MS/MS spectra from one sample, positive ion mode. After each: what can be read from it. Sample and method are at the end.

{"title": "S1", "charge_state": "1+", "pepmass": 195.1164, "mass": [195.1169, 193.1015, 181.0990, 180.0934, 179.0854, 167.0853, 167.0703, 166.0780, 165.0699, 155.0852, 153.0699, 141.0697, 136.0473, 135.0440, 133.0859, 113.9636, 95.0491, 89.0597, 58.0655], "y": [100.0, 1.9, 1.5, 19.1, 1.9, 9.7, 1.5, 2.4, 11.4, 1.0, 6.7, 0.6, 1.0, 6.4, 1.2, 0.8, 1.1, 4.4, 2.2], "assignment": ["C15H15+ precursor", "", "", "C14H12+•", "C14H11+ loss of CH4", "C13H11+ loss of C2H4", "", "C13H10+•", "C13H9+ loss of C2H6", "C12H11+ loss of C3H4", "C12H9+ loss of C3H6", "", "", "", "", "", "", "", ""]}
Composition C15H15+; not identified further. May be an in-source fragment. Confidence 0.99. RT = 247 s

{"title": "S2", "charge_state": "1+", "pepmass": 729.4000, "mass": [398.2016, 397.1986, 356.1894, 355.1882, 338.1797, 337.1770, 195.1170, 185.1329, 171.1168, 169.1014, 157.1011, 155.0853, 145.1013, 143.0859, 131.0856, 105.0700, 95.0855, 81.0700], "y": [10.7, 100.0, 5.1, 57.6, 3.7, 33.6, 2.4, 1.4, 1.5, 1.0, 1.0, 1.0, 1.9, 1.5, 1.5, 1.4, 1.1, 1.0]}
Not annotated. RT = 247 s

{"title": "S3", "charge_state": "1+", "pepmass": 771.4072, "mass": [398.2019, 397.1986, 338.1805, 337.1770, 195.1169], "y": [10.1, 100.0, 1.8, 19.8, 1.0], "assignment": ["", "", "", "C20H26NaO3+", ""]}
Composition C44H60NaO10+; not identified further. Confidence 0.96. RT = 247 s

{"title": "S4", "charge_state": "1+", "pepmass": 414.2633, "mass": [414.2651, 396.2582, 368.2592, 358.2025, 355.1860, 275.1875, 274.1795, 273.1691, 272.1641, 260.1643, 258.1481, 244.1328, 232.1331, 231.1252, 230.1174, 226.1590, 218.1169, 217.1095, 186.1277, 184.1116, 180.1020, 172.1119, 171.1042, 157.1007, 155.0851, 153.0909, 145.1011, 131.0857, 109.1012, 107.0855, 105.0698, 95.0854, 93.0699, 81.0700, 69.0701, 67.0545], "y": [36.6, 1.9, 2.8, 1.9, 1.4, 3.0, 4.8, 12.6, 100.0, 1.8, 2.0, 1.4, 4.4, 8.1, 4.8, 9.0, 1.9, 1.9, 3.4, 2.0, 2.3, 5.2, 11.8, 2.1, 1.4, 2.1, 2.0, 1.6, 3.2, 4.1, 1.5, 1.5, 1.5, 1.7, 1.5, 1.4], "assignment": ["C25H36NO4+ precursor", "", "", "", "", "", "C17H24NO2+ loss of C8H12O2", "", "C17H22NO2+ loss of C8H14O2", "", "", "", "C14H18NO2+ loss of C11H18O2", "", "C14H16NO2+ loss of C11H20O2", "C16H20N+ loss of C9H16O4", "", "", "", "", "", "C12H14N+", "C12H13N+•", "", "", "", "", "", "", "C8H11+", "", "", "", "", "", ""]}
Likely formula C25H35NO4 ([M+H]+, ion C25H36NO4+). Confidence 0.72. RT = 248 s

{"title": "S5", "charge_state": "1+", "pepmass": 450.2482, "mass": [373.2003, 331.1902, 313.1790, 295.1686, 285.1847, 267.1739, 249.1636, 239.1793, 217.1224, 211.1122, 209.1322, 207.1168, 197.1326, 193.1013, 189.0910, 183.1169, 173.0961, 171.1169, 169.1011, 161.0961, 159.0805, 157.1013, 155.0856, 145.1012, 143.0856, 133.1012, 131.0855, 123.0804, 119.0856, 109.1012, 107.0855, 105.0699, 95.0856, 93.0699, 81.0700, 69.0702], "y": [12.2, 17.2, 100.0, 31.4, 17.7, 38.1, 23.8, 24.6, 15.4, 13.5, 14.4, 12.4, 16.5, 16.2, 45.0, 31.9, 28.9, 14.8, 17.5, 17.0, 12.2, 19.8, 17.1, 40.8, 33.4, 18.6, 24.1, 19.3, 17.5, 15.7, 17.7, 22.0, 21.4, 17.1, 40.5, 15.9], "assignment": ["C22H29O5+ loss of C2H7NO2", "C20H27O4+ loss of C4H9NO3", "C20H25O3+ loss of C4H11NO4", "", "C19H25O2+ loss of C5H11NO5", "C19H23O+ loss of C5H13NO6", "", "C18H23+", "C14H17O2+", "C15H15O+", "C16H17+", "C16H15+", "C15H17+", "C15H13+", "C12H13O2+", "C14H15+", "C12H13O+", "C13H15+", "C13H13+", "C11H13O+", "C11H11O+", "C12H13+", "C12H11+", "C11H13+", "C11H11+", "C10H13+", "C10H11+", "C8H11O+", "C9H11+", "C8H13+", "C8H11+", "C8H9+", "C7H11+", "C7H9+", "C6H9+", "C5H9+"]}
Likely formula C24H32O7 ([M+NH4]+, ion C24H36NO7+). Confidence 1.00. RT = 251 s

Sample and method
Source given for the study: environmental samples
MS platform: Q Exactive
Preparation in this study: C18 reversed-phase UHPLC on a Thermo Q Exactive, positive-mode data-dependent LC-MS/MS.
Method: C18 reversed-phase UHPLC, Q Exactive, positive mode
Study: EMP 500 Metabolomics
MassIVE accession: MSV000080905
